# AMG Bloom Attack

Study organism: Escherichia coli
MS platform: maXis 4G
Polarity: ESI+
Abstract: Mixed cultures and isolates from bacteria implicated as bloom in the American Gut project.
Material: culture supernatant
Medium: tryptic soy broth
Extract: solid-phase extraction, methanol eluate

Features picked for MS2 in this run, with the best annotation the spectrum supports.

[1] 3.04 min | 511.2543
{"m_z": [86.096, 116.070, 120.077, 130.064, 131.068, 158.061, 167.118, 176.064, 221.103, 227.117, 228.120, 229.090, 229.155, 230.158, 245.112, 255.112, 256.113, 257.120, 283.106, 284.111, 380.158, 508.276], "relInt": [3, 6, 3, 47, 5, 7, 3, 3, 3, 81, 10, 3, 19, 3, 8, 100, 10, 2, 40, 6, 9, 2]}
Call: Fragment formulas: 283.106 C16H15N2O3+, 255.112 C15H15N2O2+, 227.117 C14H15N2O+, 130.064 C9H8N+. Ion C27H35N4O6+, likely [M+H]+ of C27H34N4O6; structure open. Estimated probability 0.94.

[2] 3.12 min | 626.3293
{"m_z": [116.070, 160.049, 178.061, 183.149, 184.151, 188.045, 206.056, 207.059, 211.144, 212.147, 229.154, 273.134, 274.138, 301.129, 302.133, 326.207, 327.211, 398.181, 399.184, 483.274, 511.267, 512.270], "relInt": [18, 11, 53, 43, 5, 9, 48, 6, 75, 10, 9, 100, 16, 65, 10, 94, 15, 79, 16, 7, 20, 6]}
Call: Main product ions: 211.144 C11H19N2O2+, 206.056 C9H8N3O3+, 183.149 C10H19N2O+, 178.061 C8H8N3O2+. Ion C31H44N7O7+, likely [M+H]+ of C31H43N7O7; structure open. Likely class: Carboxylic acids and derivatives. Estimated probability 0.96.

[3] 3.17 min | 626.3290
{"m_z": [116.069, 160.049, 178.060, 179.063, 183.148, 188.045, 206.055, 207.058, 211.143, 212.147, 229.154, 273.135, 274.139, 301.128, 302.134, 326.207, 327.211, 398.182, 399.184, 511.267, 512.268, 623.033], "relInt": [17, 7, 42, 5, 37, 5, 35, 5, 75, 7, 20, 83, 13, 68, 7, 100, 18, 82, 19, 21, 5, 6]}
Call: Fragments: 398.182 C20H24N5O4+, 211.143 C11H19N2O2+. Ion C31H44N7O7+, likely [M+H]+ of C31H43N7O7; structure open. Likely class: Carboxylic acids and derivatives. Estimated probability 0.96.

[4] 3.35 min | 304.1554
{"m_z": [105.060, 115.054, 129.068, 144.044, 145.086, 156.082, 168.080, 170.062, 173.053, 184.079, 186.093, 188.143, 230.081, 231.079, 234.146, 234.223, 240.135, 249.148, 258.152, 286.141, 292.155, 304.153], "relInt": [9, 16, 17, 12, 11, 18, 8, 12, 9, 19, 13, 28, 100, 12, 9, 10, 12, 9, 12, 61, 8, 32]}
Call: Fragments: 286.141 C17H20NO3+, 230.081 C13H12NO3+. The ion is C17H22NO4+. Estimated probability 0.97.
Structure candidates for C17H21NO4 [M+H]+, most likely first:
- Hydromorphinol, CN1CCC23c4c5ccc(O)c4OC2C(O)CCC3(O)C1C5, p=0.10
- CCC(C)c1cccc(NC(=O)C23CC(C(=O)O)(CO2)C3)c1, p=0.04
- something else, p=0.86

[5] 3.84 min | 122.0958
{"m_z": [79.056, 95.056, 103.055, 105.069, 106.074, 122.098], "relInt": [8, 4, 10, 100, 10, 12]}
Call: Fragment formulas: 105.069 C8H9+, 79.056 C6H7+. The ion is C8H12N+. Likely class: Benzene and substituted derivatives. Estimated probability 1.00.

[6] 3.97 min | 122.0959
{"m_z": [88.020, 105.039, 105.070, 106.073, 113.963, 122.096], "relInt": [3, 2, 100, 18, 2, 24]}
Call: The ion is C8H12N+. Likely class: Benzene and substituted derivatives. Estimated probability 1.00.

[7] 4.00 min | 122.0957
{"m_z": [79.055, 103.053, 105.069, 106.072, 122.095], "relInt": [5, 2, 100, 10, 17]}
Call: Main product ions: 105.069 C8H9+, 79.055 C6H7+. The ion is C8H12N+. Likely class: Benzene and substituted derivatives. Estimated probability 1.00.

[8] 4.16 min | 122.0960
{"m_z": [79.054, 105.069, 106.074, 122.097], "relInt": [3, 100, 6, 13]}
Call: The ion is C8H12N+. Likely class: Benzene and substituted derivatives. Estimated probability 1.00.

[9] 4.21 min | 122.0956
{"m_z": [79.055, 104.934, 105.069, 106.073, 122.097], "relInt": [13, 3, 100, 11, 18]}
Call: Main product ions: 105.069 C8H9+, 79.055 C6H7+. The ion is C8H12N+. Likely class: Benzene and substituted derivatives. Estimated probability 1.00.

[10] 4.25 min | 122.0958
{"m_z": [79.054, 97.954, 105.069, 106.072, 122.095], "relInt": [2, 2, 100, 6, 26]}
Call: The ion is C8H12N+. Likely class: Benzene and substituted derivatives. Estimated probability 1.00.

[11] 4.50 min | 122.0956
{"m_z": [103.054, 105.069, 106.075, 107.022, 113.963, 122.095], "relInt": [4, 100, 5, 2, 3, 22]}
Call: The ion is C8H12N+. Likely class: Benzene and substituted derivatives. Estimated probability 1.00.

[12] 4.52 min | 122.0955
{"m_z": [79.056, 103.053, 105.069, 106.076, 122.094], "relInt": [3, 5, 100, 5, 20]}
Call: The ion is C8H12N+. Likely class: Benzene and substituted derivatives. Estimated probability 1.00.
